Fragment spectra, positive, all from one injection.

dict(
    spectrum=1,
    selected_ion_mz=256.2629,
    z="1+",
    peaks=[(57.0700,3,"C4H9+ (loss of C12H25NO)"),(69.0698,1,"C5H9+ (loss of C11H25NO)"),(71.0854,2,"C5H11+ (loss of C11H23NO)"),(74.0599,2,"C3H8NO+ (loss of C13H26)"),(83.0854,1,"C6H11+ (loss of C10H23NO)"),(85.1009,1,"C6H13+ (loss of C10H21NO)"),(88.0755,8,"C4H10NO+ (loss of C12H24)"),(102.0912,5,"C5H12NO+ (loss of C11H22)"),(116.1067,2,"C6H14NO+ (loss of C10H20)"),(256.2628,100,"C16H34NO+ precursor")]
)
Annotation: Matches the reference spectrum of Palmitamide. Formula C16H33NO, ion [M+H]+, structure CCCCCCCCCCCCCCCC(N)=O. Shorthand FA 16:0 amide. Chain, branch and double-bond positions are not determined. Compound class: Lipids and lipid-like molecules > Fatty Acyls. Retention time: 483 s.

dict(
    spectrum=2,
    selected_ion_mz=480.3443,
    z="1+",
    peaks=[(60.0809,10,"C3H10N+"),(69.0335,10,"C4H5O+"),(83.0857,10,"C6H11+"),(86.0963,54,"C5H12N+"),(97.1009,8,"C7H13+"),(104.1066,98,"C5H14NO+"),(124.9996,32,"C2H6O4P+"),(181.0254,36,"C5H10O5P+"),(184.0731,46,"C5H15NO4P+"),(240.0995,24,"C8H19NO5P+"),(303.2020,8),(339.2891,59,"C21H39O3+ (loss of C3H12NO3P)"),(356.1931,9),(480.3453,100,"C24H51NO6P+ precursor")]
)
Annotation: Likely formula C24H50NO6P ([M+H]+, ion C24H51NO6P+). Likely class: Glycerophospholipids. Retention time: 448 s.

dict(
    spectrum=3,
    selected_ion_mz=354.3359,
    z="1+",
    peaks=[(57.0700,60,"C4H9+"),(67.0542,35,"C5H7+"),(69.0699,94,"C5H9+"),(71.0855,30,"C5H11+"),(81.0697,71,"C6H9+"),(83.0852,75,"C6H11+"),(95.0852,100,"C7H11+"),(97.1011,72,"C7H13+"),(103.0568,25),(105.0695,29,"C8H9+"),(109.1009,36,"C8H13+"),(111.1168,65,"C8H15+"),(135.1160,33,"C10H15+"),(149.1329,31,"C11H17+")]
)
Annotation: Composition C22H44NO2+; not identified further. Retention time: 488 s.

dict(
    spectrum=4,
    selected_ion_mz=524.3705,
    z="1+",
    peaks=[(60.0808,4),(86.0962,13,"C5H12N+"),(104.1067,69,"C5H14NO+"),(124.9994,4),(184.0730,100,"C5H15NO4P+"),(258.1086,2),(341.3038,3),(506.3601,7,"C26H53NO6P+ (loss of H2O)"),(524.3701,10,"C26H55NO7P+ precursor")]
)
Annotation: LPC 18:0, C26H54NO7P, [M+H]+; lysophosphatidylcholine by its class-specific fragments. Branching and the place of the chain on the backbone are not determined. Retention time: 485 s.

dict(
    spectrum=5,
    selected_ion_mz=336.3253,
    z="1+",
    peaks=[(55.0543,22,"C4H7+"),(57.0698,20,"C4H9+"),(67.0541,26,"C5H7+"),(69.0698,53,"C5H9+"),(81.0697,77,"C6H9+"),(83.0854,61,"C6H11+"),(95.0853,47,"C7H11+"),(97.1011,57,"C7H13+"),(109.1011,48,"C8H13+"),(123.1166,26,"C9H15+"),(135.1163,25,"C10H15+"),(301.2871,41,"C22H37+ (loss of H2O + NH3)"),(319.2986,100,"C22H39O+ (loss of NH3)"),(336.3269,38,"C22H42NO+ precursor")]
)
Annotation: Composition C22H42NO+; not identified further. Retention time: 485 s.

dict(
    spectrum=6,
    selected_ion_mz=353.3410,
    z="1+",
    peaks=[(55.0544,14,"C4H7+"),(57.0698,24,"C4H9+"),(69.0698,100,"C5H9+"),(81.0698,27,"C6H9+"),(83.0853,62,"C6H11+"),(95.0853,58,"C7H11+"),(97.1013,50,"C7H13+"),(109.1011,77,"C8H13+"),(111.1165,48,"C8H15+"),(121.1013,16,"C9H13+"),(123.1166,55,"C9H15+"),(137.1322,36,"C10H17+"),(151.1476,29,"C11H19+"),(191.1799,15,"C14H23+ (loss of C9H22O2)")]
)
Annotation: Likely formula C23H44O2 ([M+H]+, ion C23H45O2+). Retention time: 472 s.

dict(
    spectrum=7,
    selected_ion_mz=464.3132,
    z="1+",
    peaks=[(67.9792,11),(103.0565,10),(171.1382,24,"C10H19O2+"),(292.2987,100,"C20H38N+ (loss of C3H9O6P)"),(310.3096,49,"C20H40NO+ (loss of C3H7O5P)"),(384.4512,13),(446.3015,24,"C23H45NO5P+ (loss of H2O)"),(464.3123,23,"C23H47NO6P+ precursor")]
)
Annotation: [M+H]+ of LPE O-18:2, C23H46NO6P. Retention time: 472 s.

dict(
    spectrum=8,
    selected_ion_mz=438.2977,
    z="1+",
    peaks=[(67.9172,4),(84.0805,5,"C5H10N+"),(87.1171,3),(89.0594,4),(202.9077,3),(266.2833,100,"C18H36N+ (loss of C3H9O6P)"),(284.2940,41,"C18H38NO+ (loss of C3H7O5P)"),(356.0922,4),(364.2574,6),(420.2860,14,"C21H43NO5P+ (loss of H2O)"),(438.2952,15,"C21H45NO6P+ precursor")]
)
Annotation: [M+H]+ of LPE O-16:1, C21H44NO6P; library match, given at the level the spectrum supports. (ether lysophosphatidylethanolamine). Retention time: 457 s.

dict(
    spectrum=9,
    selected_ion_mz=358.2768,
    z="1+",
    peaks=[(57.0701,16,"C4H9+"),(69.0698,13,"C5H9+"),(76.0214,15,"C2H6NS+"),(81.0698,22,"C6H9+"),(83.0853,23,"C6H11+"),(87.0261,22,"C4H7S+"),(95.0160,29,"C2H7O2S+"),(95.0854,25,"C7H11+"),(97.1013,16,"C7H13+"),(101.0415,15,"C5H9S+"),(109.1011,14,"C8H13+"),(254.2837,69,"C17H36N+ (loss of C3H4O2S)"),(312.2714,28,"C19H38NS+ (loss of CH2O2)"),(358.2753,100,"C20H40NO2S+ precursor")]
)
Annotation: Likely formula C20H39NO2S ([M+H]+, ion C20H40NO2S+). Likely class: Carboxylic acids and derivatives. Retention time: 469 s.
Structure candidates for C20H39NO2S [M+H]+, most likely first: 14% CCCCCCCCCCCCCCCCC1NC(C(=O)O)CS1 (in silico); 5% CCCCCCCCC=CCCCCCCCNC(CS)C(=O)O (in silico); 81% not listed

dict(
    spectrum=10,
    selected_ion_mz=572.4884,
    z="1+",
    peaks=[(57.0700,23,"C4H9+"),(71.0854,19,"C5H11+"),(81.0698,21,"C6H9+"),(85.1011,17,"C6H13+"),(86.0964,11),(95.0852,18,"C7H11+"),(104.1067,76),(155.1425,31,"C10H19O+"),(184.0730,100,"C9H12O4+•"),(211.9338,11),(355.2780,14),(383.3155,80,"C23H43O4+ (loss of C10H23NO2)")]
)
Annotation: Level 4: C33H66NO6+. Retention time: 449 s.

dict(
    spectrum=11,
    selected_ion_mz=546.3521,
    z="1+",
    peaks=[(57.0699,2),(60.0808,1),(71.0852,1),(85.1009,1,"C6H13+"),(86.0962,21,"C5H12N+"),(104.1068,100,"C5H14NO+"),(146.9815,27,"C2H5NaO4P+"),(176.9923,1,"C3H7NaO5P+"),(341.3043,18,"C21H41O3+"),(443.2527,3,"C21H41NaO6P+ (loss of C5H13NO)"),(487.2784,91,"C23H45NaO7P+ (loss of C3H9N)"),(546.3514,7,"C26H54NNaO7P+ precursor")]
)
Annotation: [M+Na]+ of LPC 18:0, C26H54NO7P; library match, given at the level the spectrum supports. Belongs to lysophosphatidylcholine. Retention time: 480 s.

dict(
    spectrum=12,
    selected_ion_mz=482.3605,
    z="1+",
    peaks=[(60.0809,3,"C3H10N+"),(86.0963,11,"C5H12N+"),(89.0595,2),(91.9908,1),(104.1068,100,"C5H14NO+"),(121.8998,2),(124.9997,7,"C2H6O4P+"),(145.0647,5),(184.0733,17,"C5H15NO4P+"),(201.1269,11),(226.1049,1),(298.1338,2),(482.3572,16,"C24H53NO6P+ precursor")]
)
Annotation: Lipid LPC O-16:0 (C24H52NO6P, [M+H]+), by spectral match. (ether lysophosphatidylcholine). Retention time: 453 s.

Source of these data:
Organism or sample type: Homo sapiens
Acquired on: Thermo Q Exactive Orbitrap
Method: reversed phase C18, positive mode
Strain: A549
Material: lung cancer cells
Time: 24 hours
Genotype: wild type
This injection: chromatography: Reversed phase; Phenomenex Kinetex C18 (150 x 2.1mm,2.6um)
Project: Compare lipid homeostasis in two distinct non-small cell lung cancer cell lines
